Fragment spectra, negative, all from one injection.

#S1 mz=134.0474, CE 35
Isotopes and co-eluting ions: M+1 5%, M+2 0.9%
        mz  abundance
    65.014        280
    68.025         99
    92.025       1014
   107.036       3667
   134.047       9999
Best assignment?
Adenine, Nc1nc[nH]c2ncnc1-2; C5H5N5, [M-H]-. No standard was run. (p = 0.95). Retention 29 s.
Candidates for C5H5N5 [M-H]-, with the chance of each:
  95% Adenine, Nc1nc[nH]c2ncnc1-2
  5% none of these
Fragment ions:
  65.014 C3HN2- loss of C2H3N3
  92.025 C4H2N3- loss of CH2N2
  107.036 C4H3N4- loss of HCN
  134.047 precursor

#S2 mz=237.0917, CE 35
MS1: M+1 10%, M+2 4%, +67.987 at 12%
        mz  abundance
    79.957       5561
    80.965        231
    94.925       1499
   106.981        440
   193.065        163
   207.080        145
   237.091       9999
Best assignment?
4-(2-Hydroxyethyl)-1-piperazineethanesulfonic acid, C8H18N2O4S, [M-H]-, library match (level 2). SMILES C1CN(CCS(=O)(=O)O)CCN1CCO Isomers are not excluded. Class: Organoheterocyclic compounds > Diazinanes. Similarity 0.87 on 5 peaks. Retention 58 s.
Fragment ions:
  80.965 HO3S- loss of C8H16N2O
  106.981 C2H3O3S- loss of C6H14N2O
  193.065 C6H13N2O3S- loss of C2H4O
  207.080 C7H15N2O3S- loss of CH2O
  237.091 precursor

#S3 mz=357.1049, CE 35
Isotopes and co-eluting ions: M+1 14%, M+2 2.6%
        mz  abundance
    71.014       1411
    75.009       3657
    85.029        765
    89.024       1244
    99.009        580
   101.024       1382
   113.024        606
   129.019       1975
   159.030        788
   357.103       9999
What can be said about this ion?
Lactobionic acid, C12H22O12, [M-H]-, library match (level 2). SMILES O=C(O)C(O)C(O)C(OC1OC(CO)C(O)C(O)C1O)C(O)CO Stereochemistry is not determined. (Lipids and lipid-like molecules > Fatty Acyls). Retention 61 s.
Fragment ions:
  71.014 C3H3O2-
  75.009 C2H3O3-
  85.029 C4H5O2-
  89.024 C3H5O3-
  99.009 C4H3O3-
  101.024 C4H5O3-
  113.024 C5H5O3-
  129.019 C5H5O4-
  159.030 C6H7O5- loss of C6H14O7
  357.103 precursor

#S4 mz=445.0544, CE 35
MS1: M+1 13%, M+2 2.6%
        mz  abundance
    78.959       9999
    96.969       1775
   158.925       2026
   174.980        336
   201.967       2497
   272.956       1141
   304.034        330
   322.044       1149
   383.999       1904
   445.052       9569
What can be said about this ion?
Neutral formula C11H20N4O11P2 ([M-H]-); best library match Cdp-ethanolamine, SMILES NCCOP(=O)(O)OP(=O)(O)OCC1OC(n2ccc(N)nc2=O)C(O)C1O. Retention 64 s.
Fragment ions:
  78.959 O3P- metaphosphate
  96.969 H2O4P- dihydrogen phosphate
  174.980 C5H4O5P-
  201.967 C2H6NO6P2-
  272.956 C5H7O9P2- loss of C6H12N4O2
  304.034 C9H11N3O7P- (*P(=O)(O)OCC1OC(n2ccc(N)nc2=O)C(O)C1O)
  383.999 C9H12N3O10P2- (*P(=O)(O)OP(=O)(O)OCC1OC(n2ccc(N)nc2=O)C(O)C1O)
  445.052 precursor

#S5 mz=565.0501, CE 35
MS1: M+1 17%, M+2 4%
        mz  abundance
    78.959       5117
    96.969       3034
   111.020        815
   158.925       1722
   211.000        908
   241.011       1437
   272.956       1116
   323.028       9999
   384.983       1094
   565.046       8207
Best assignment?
[M-H]- of Uridine diphosphate glucose (C15H24N2O17P2); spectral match. C1(O)C(O)C(CO)OC(OP(=O)(O)OP(=O)(O)OCC2OC(n3ccc(O)nc3=O)C(O)C2O)C1O No standard was run, so an isomer is possible. Retention 69 s.
Fragment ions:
  78.959 O3P-
  96.969 H2O4P-
  111.020 C4H3N2O2-
  211.000 C5H8O7P-
  241.011 C6H10O8P-
  272.956 C5H7O9P2-
  323.028 C9H12N2O9P-
  384.983 C9H11N2O11P2- loss of C6H12O6
  565.046 precursor

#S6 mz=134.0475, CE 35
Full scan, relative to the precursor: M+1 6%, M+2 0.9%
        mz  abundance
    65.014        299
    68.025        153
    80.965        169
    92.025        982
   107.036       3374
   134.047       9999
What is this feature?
Adenine, Nc1nc[nH]c2ncnc1-2; C5H5N5, [M-H]-. No standard was run. (p = 0.95). Retention 78 s.
Candidates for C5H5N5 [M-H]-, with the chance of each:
  95% Adenine, Nc1nc[nH]c2ncnc1-2
  5% none of these
Fragment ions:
  65.014 C3HN2- loss of C2H3N3
  92.025 C4H2N3- loss of CH2N2
  107.036 C4H3N4- loss of HCN
  134.047 precursor

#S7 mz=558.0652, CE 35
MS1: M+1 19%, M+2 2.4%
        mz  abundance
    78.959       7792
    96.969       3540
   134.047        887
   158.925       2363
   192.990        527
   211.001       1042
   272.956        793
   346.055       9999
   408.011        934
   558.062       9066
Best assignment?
[M-H]- of C15H23N5O14P2: Adenosine 5'-diphosphoribose, Nc1ncnc2c1ncn2C1OC(COP(=O)(O)OP(=O)(O)OCC(O)C(O)C(O)C=O)C(O)C1O, or an isomer much like it. Likely class: Purine nucleotides. (p = 0.96). Retention 80 s.
Candidates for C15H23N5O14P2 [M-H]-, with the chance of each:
  46% Adenosine 5'-diphosphoribose, Nc1ncnc2c1ncn2C1OC(COP(=O)(O)OP(=O)(O)OCC2OC(O)C(O)C2O)C(O)C1O
  54% none of these
Fragment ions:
  78.959 O3P-
  96.969 H2O4P-
  134.047 C5H4N5-
  192.990 C5H6O6P-
  211.001 C5H8O7P-
  272.956 C5H7O9P2-
  346.055 C10H13N5O7P-
  408.011 C10H12N5O9P2- loss of C5H10O5
  558.062 precursor

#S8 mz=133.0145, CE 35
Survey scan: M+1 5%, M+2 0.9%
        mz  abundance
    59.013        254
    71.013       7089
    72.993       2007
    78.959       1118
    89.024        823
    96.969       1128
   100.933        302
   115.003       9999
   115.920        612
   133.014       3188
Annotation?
Ion formula C4H5O5-; adduct and structure open. (p = 1.00). Retention 81 s.
Fragment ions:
  71.013 C3H3O2- loss of CH2O3
  72.993 C2HO3- loss of C2H4O2
  89.024 C3H5O3- loss of CO2
  115.003 C4H3O4- loss of H2O
  133.014 precursor

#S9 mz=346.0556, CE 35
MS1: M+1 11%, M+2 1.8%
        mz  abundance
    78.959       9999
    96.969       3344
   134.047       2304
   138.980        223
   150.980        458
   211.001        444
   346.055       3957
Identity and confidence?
[M-H]- of adenosine 5'-monophosphate (C10H14N5O7P); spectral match. C(OP(=O)(O)O)C1OC(n2cnc3c(N)ncnc32)C(O)C1O The spectrum does not separate it from 3'-AMP (Nc1ncnc2c1ncn2C1OC(CO)C(OP(=O)(O)O)C1O). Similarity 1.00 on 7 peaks. Retention 96 s.
Fragment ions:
  78.959 O3P-
  96.969 H2O4P-
  134.047 C5H4N5-
  138.980 C2H4O5P-
  150.980 C3H4O5P- loss of C7H9N5O2
  211.001 C5H8O7P- loss of C5H5N5
  346.055 precursor

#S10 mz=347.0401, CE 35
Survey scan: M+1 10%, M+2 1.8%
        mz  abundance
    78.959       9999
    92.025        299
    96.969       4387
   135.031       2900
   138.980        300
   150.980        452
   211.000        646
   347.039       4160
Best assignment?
C10H13N4O8P, seen as [M-H]-. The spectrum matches Inosine-5'-monophosphate, c12nc[nH]c(=O)c1ncn2C1OC(COP(=O)(O)O)C(O)C1O (MSI level 2). Class: Nucleosides, nucleotides, and analogues > Purine nucleotides. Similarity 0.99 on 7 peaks. Retention 114 s.
Fragment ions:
  78.959 O3P- metaphosphate
  92.025 C4H2N3-
  96.969 H2O4P- dihydrogen phosphate
  135.031 C5H3N4O- (*n1cnc2c(=O)[nH]cnc21)
  138.980 C2H4O5P-
  150.980 C3H4O5P- loss of C7H8N4O3
  211.000 C5H8O7P- (*C1OC(COP(=O)(O)O)C(O)C1O)
  347.039 precursor

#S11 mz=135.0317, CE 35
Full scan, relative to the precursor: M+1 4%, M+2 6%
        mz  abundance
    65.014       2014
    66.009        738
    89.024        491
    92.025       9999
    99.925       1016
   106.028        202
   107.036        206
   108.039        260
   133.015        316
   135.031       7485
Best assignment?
Ion formula C5H3N4O-; adduct and structure open. Likely class: Imidazopyrimidines. (p = 1.00). Retention 121 s.
Fragment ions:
  65.014 C3HN2- loss of C2H2N2O
  92.025 C4H2N3- loss of HNCO
  135.031 precursor

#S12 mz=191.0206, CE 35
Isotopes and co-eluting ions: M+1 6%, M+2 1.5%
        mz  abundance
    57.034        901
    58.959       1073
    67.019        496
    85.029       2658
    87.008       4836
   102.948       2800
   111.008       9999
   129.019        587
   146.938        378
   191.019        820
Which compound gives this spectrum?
[M-H]-, C6H8O7, O=C(O)CC(O)(CC(=O)O)C(=O)O, Citric acid [level 2]. (Organic acids and derivatives / Carboxylic acids and derivatives). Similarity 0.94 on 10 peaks. Retention 127 s.
Fragment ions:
  57.034 C3H5O- loss of C3H2O6
  67.019 C4H3O- loss of C2H4O6
  85.029 C4H5O2- loss of C2H2O5
  87.008 C3H3O3- loss of C3H4O4
  111.008 C5H3O3- loss of CH4O4
  129.019 C5H5O4- loss of CH2O3
  191.019 precursor

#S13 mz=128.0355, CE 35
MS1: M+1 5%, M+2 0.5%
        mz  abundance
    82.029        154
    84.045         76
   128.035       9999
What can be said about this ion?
Ion formula C5H6NO3-; adduct and structure open. (p = 1.00). Retention 144 s.
Fragment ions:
  82.029 C4H4NO- loss of CH2O2
  84.045 C4H6NO- loss of CO2
  128.035 precursor

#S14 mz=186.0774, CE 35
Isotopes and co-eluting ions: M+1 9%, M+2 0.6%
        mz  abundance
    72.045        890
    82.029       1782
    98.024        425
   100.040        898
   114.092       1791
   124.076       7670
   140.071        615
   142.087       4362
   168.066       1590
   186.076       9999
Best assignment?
Ion formula C8H12NO4-; adduct and structure open. (p = 1.00). Retention 194 s.
Fragment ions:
  72.045 C3H6NO- loss of C5H6O3
  82.029 C4H4NO- loss of C4H8O3
  98.024 C4H4NO2- loss of C4H8O2
  100.040 C4H6NO2- loss of C4H6O2
  114.092 C6H12NO- loss of C2O3
  124.076 C7H10NO- loss of CH2O3
  140.071 C7H10NO2- loss of CH2O2
  142.087 C7H12NO2- loss of CO2
  168.066 C8H10NO3- loss of H2O
  186.076 precursor

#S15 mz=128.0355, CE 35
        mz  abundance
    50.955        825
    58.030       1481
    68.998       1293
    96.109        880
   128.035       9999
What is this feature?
Ion formula C5H6NO3-; adduct and structure open. (p = 0.99). Retention 204 s.
Fragment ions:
  58.030 C2H4NO- loss of C3H2O2
  68.998 C3HO2- loss of C2H5NO
  128.035 precursor

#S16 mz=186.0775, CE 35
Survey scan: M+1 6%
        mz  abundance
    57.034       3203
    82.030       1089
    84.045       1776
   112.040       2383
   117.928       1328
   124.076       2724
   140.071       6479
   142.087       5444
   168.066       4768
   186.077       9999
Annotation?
Ion formula C8H12NO4-; adduct and structure open. (p = 0.99). Retention 243 s.
Fragment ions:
  57.034 C3H5O- loss of C5H7NO3
  82.030 C4H4NO- loss of C4H8O3
  84.045 C4H6NO- loss of C4H6O3
  112.040 C5H6NO2- loss of C3H6O2
  124.076 C7H10NO- loss of CH2O3
  140.071 C7H10NO2- loss of CH2O2
  142.087 C7H12NO2- loss of CO2
  168.066 C8H10NO3- loss of H2O
  186.077 precursor

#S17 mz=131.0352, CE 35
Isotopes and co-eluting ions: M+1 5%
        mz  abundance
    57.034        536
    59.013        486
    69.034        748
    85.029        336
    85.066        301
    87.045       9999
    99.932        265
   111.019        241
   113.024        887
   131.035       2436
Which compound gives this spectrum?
Ion formula C5H7O4-; adduct and structure open. (p = 1.00). Retention 254 s.
Fragment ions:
  57.034 C3H5O- loss of C2H2O3
  59.013 C2H3O2- loss of C3H4O2
  69.034 C4H5O- loss of CH2O3
  87.045 C4H7O2- loss of CO2
  113.024 C5H5O3- loss of H2O
  131.035 precursor

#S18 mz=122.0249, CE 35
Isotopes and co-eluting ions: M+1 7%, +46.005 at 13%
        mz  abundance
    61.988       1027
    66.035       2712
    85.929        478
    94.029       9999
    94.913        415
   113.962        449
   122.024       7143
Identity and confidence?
Ion formula C6H4NO2-; adduct and structure open. (p = 1.00). Retention 285 s.
Fragment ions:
  66.035 C4H4N- loss of C2O2
  94.029 C5H4NO- loss of CO
  122.024 precursor

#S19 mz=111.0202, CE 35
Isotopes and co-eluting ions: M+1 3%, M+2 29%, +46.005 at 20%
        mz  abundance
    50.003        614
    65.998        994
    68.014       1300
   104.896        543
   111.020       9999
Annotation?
Ion formula C4H3N2O2-; adduct and structure open. (p = 1.00). Retention 316 s.
Fragment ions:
  50.003 C3N- loss of CH3NO2
  65.998 C3NO- loss of CH3NO
  68.014 C3H2NO- loss of HNCO
  111.020 precursor

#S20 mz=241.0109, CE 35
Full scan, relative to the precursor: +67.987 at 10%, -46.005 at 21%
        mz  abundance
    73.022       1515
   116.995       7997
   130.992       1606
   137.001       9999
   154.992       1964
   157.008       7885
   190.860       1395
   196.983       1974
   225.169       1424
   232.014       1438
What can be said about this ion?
Ion formula C6H4F7O2-; adduct and structure open. (p = 1.00). Retention 335 s.
Fragment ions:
  116.995 C5F3- loss of CH4F4O2
  137.001 C5HF4- loss of CH3F3O2
  154.992 C5F5- loss of CH4F2O2
  157.008 C5H2F5- loss of CH2F2O2
  196.983 C4F7O- loss of C2H4O

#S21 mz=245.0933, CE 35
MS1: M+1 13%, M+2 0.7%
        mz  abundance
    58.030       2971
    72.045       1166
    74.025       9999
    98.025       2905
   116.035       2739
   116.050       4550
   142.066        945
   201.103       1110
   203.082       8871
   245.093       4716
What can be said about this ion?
[M-H]-, C13H14N2O3, c1(CC(N=C(C)O)C(=O)O)c[nH]c2ccccc12, N-Acetyltryptophan [level 2]. Retention 340 s.
Fragment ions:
  58.030 C2H4NO- loss of C11H9NO2
  72.045 C3H6NO- loss of C10H7NO2
  74.025 C2H4NO2- glycinate
  98.025 C4H4NO2- loss of C9H9NO
  116.035 C4H6NO3- (*C(N=C(C)O)C(=O)O)
  116.050 C8H6N- (*c1c[nH]c2ccccc12)
  142.066 C10H8N- loss of C3H5NO3
  201.103 C12H13N2O- loss of CO2
  203.082 C11H11N2O2- loss of C2H2O
  245.093 precursor

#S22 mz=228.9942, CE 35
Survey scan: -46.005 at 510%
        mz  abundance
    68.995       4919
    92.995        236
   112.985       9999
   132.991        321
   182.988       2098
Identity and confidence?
Ion formula C4H3F6O4-; adduct and structure open. (p = 0.99). Retention 352 s.
Fragment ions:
  68.995 CF3- loss of C3H3F3O4
  112.985 C2F3O2- loss of C2H3F3O2
  182.988 C3HF6O2- loss of CH2O2

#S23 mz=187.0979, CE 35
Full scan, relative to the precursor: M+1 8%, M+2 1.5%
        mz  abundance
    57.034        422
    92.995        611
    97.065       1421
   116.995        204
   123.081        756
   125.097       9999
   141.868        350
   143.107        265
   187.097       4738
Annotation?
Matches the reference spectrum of Azelaic acid. Formula C9H16O4, ion [M-H]-, structure O=C(O)CCCCCCCC(=O)O. Could also be Aspinonene (CC(O)C=CC(O)(CO)C1OC1C). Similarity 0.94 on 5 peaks. Retention 352 s.
Fragment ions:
  57.034 C3H5O- loss of C6H10O3
  97.065 C6H9O- loss of C3H6O3
  123.081 C8H11O- loss of CH2O2 + H2O
  125.097 C8H13O- loss of CH2O3
  143.107 C8H15O2- loss of CO2
  187.097 precursor

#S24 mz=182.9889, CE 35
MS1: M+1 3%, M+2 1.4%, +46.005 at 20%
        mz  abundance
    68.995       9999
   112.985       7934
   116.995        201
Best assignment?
Ion formula C3HF6O2-; adduct and structure open. (p = 0.93). Retention 356 s.
Fragment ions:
  68.995 CF3- loss of C2HF3O2
  112.985 C2F3O2- loss of CHF3

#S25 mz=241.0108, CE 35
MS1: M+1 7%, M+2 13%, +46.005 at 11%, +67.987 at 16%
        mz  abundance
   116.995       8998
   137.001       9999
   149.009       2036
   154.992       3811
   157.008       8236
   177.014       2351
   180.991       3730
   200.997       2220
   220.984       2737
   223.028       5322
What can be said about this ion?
Ion formula C6H4F7O2-; adduct and structure open. (p = 1.00). Retention 364 s.
Fragment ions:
  116.995 C5F3- loss of CH4F4O2
  137.001 C5HF4- loss of CH3F3O2
  157.008 C5H2F5- loss of CH2F2O2
  177.014 C5H3F6- loss of CHFO2

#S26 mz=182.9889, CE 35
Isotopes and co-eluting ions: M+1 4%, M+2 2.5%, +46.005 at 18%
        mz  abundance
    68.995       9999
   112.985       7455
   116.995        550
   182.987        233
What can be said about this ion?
Ion formula C3HF6O2-; adduct and structure open. Likely class: Organooxygen compounds. (p = 0.92). Retention 379 s.
Fragment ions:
  68.995 CF3- loss of C2HF3O2
  112.985 C2F3O2- loss of CHF3
  182.987 precursor

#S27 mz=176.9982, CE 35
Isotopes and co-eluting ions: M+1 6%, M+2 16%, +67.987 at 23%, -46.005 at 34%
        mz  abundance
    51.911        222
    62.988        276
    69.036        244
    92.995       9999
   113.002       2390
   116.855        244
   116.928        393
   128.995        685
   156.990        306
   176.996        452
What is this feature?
Ion formula C4H2F5O2-; adduct and structure open. (p = 0.99). Retention 404 s.
Fragment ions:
  92.995 C3F3- loss of CH2F2O2
  113.002 C3HF4- loss of CHFO2
  176.996 precursor

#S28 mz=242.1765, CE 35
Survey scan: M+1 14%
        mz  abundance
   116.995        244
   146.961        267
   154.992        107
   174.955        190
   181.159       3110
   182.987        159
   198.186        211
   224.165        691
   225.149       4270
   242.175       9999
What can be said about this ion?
Likely formula C13H25NO3 ([M-H]-, ion C13H24NO3-). (p = 0.98). Retention 412 s.
Candidates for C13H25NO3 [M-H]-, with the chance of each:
  17% 13-amino-13-oxotridecanoic acid, NC(=O)CCCCCCCCCCCC(=O)O (in silico)
  83% none of these
Fragment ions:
  181.159 C12H21O- loss of CH3NO2
  198.186 C12H24NO- loss of CO2
  224.165 C13H22NO2- loss of H2O
  225.149 C13H21O3- loss of NH3
  242.175 precursor

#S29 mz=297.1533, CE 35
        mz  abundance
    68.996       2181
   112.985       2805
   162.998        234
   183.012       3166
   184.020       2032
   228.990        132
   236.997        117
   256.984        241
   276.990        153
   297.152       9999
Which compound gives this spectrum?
Likely formula C16H26O3S ([M-H]-, ion C16H25O3S-). (p = 0.96). Retention 433 s.
Fragment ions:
  183.012 C8H7O3S- loss of C8H18
  184.020 C8H8O3S-•
  297.152 precursor

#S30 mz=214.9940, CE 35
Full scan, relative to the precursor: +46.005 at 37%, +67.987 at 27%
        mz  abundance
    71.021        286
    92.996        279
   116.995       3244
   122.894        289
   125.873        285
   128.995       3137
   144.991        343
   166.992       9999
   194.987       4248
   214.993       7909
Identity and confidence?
Likely formula C7H2F6O ([M-H]-, ion C7HF6O-). Likely class: Benzene and substituted derivatives. (p = 0.97). Retention 446 s.
Candidates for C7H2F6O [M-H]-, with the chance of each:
  17% 4-(difluoromethyl)-2,3,5,6-tetrafluorophenol, Oc1c(F)c(F)c(C(F)F)c(F)c1F
  13% 2,3,6-trifluoro-4-(trifluoromethyl)phenol, Oc1c(F)cc(C(F)(F)F)c(F)c1F
  4% 2-(difluoromethyl)-3,4,5,6-tetrafluorophenol, Oc1c(F)c(F)c(F)c(F)c1C(F)F
  4% 2,3,6-trifluoro-5-(trifluoromethyl)phenol, Oc1c(F)c(F)cc(C(F)(F)F)c1F
  4% 2,3,4-trifluoro-5-(trifluoromethyl)phenol, Oc1cc(C(F)(F)F)c(F)c(F)c1F
  58% none of these
Fragment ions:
  116.995 C5F3- loss of C2HF3O
  166.992 C6F5- loss of CHFO
  194.987 C7F5O- loss of HF
  214.993 precursor

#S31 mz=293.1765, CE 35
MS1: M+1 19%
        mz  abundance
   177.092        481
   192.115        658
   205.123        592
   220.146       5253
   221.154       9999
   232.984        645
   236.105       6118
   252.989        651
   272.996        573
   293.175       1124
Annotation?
The ion is best explained as C17H25O4-. Retention 467 s.
Fragment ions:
  177.092 C11H13O2- loss of C6H12O2
  205.123 C13H17O2- loss of C4H8O2
  220.146 C14H20O2-•
  221.154 C14H21O2- loss of C3H4O2
  236.105 C13H16O4-•
  293.175 precursor

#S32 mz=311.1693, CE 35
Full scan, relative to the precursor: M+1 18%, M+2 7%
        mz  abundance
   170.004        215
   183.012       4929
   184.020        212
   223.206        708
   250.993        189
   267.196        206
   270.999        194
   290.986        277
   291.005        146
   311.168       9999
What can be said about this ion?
Ion formula C17H27O3S-; adduct and structure open. Likely class: Benzene and substituted derivatives. (p = 1.00). Retention 492 s.
Fragment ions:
  183.012 C8H7O3S- loss of C9H20
  223.206 C15H27O- loss of C2O2S
  267.196 C16H27O3- loss of CS
  311.168 precursor

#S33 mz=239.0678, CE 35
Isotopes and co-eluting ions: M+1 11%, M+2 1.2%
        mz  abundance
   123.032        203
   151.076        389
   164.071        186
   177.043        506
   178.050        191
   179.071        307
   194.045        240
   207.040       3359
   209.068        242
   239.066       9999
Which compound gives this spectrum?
Ion formula C10H11N2O5-; adduct and structure open. Likely class: Phenols. (p = 1.00). Retention 520 s.
Fragment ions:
  151.076 C9H11O2- loss of CN2O3
  164.071 C9H10NO2- loss of CHNO3
  177.043 C9H7NO3-•
  178.050 C9H8NO3- loss of CH3NO2
  194.045 C9H8NO4- loss of CH3NO
  207.040 C9H7N2O4- loss of CH4O
  239.066 precursor

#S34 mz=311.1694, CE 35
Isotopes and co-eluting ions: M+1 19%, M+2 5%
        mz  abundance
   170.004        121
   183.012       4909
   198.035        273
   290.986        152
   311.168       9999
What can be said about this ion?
Likely formula C17H28O3S ([M-H]-, ion C17H27O3S-). Likely class: Benzene and substituted derivatives. (p = 0.98). Retention 528 s.
Candidates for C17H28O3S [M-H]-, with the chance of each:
  13% 4-undecan-3-ylbenzenesulfonic acid, CCCCCCCCC(CC)c1ccc(S(=O)(=O)O)cc1
  11% 4-undecan-6-ylbenzenesulfonic acid, CCCCCC(CCCCC)c1ccc(S(=O)(=O)O)cc1
  7% C11-LAS, CCCCCCC(CCCC)c1ccc(S(=O)(=O)O)cc1
  7% 4-undecan-2-ylbenzenesulfonic acid, CCCCCCCCCC(C)c1ccc(S(=O)(=O)O)cc1
  62% none of these
Fragment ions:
  183.012 C8H7O3S- loss of C9H20
  311.168 precursor

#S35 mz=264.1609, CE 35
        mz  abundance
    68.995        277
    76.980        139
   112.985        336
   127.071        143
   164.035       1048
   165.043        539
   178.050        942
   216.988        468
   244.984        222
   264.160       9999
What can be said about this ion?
Likely formula C15H23NO3 ([M-H]-, ion C15H22NO3-). (p = 0.95). Retention 562 s.
Fragment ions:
  164.035 C8H6NO3- loss of C7H16
  165.043 C8H7NO3-•
  178.050 C9H8NO3- loss of C6H14
  264.160 precursor

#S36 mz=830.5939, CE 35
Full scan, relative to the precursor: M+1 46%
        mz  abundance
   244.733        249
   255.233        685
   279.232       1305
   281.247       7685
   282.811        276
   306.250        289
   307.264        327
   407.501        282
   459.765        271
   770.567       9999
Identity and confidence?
Fragments are those of a phosphatidylcholine. Mass fits PC 18:1_18:1, C44H84NO8P, as [M+HCOO]-. Retention 576 s.
Fragment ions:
  255.233 C16H31O2-
  279.232 C18H31O2-
  281.247 C18H33O2-
  770.567 C43H81NO8P- loss of C2H4O2

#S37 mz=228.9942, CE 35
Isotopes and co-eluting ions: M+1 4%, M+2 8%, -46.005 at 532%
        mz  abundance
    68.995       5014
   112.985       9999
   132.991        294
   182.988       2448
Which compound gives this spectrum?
Ion formula C4H3F6O4-; adduct and structure open. Likely class: Organooxygen compounds. (p = 0.99). Retention 580 s.
Fragment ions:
  68.995 CF3- loss of C3H3F3O4
  112.985 C2F3O2- loss of C2H3F3O2
  182.988 C3HF6O2- loss of CH2O2

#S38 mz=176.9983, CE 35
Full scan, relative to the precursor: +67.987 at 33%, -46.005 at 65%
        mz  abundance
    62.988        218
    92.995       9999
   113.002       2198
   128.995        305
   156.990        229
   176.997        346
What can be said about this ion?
Ion formula C4H2F5O2-; adduct and structure open. (p = 0.99). Retention 662 s.
Fragment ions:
  92.995 C3F3- loss of CH2F2O2
  113.002 C3HF4- loss of CHFO2
  176.997 precursor

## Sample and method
Organism: Homo sapiens
Mass spectrometer: Thermo Orbitrap Fusion Lumos Tribrid
Run details: method: reversed-phase negative mode; clinical group: leukemia; material: pre-infusion CD19 CAR-T cells; outcome: Long term responders; sample source: CAR-T cells
Study: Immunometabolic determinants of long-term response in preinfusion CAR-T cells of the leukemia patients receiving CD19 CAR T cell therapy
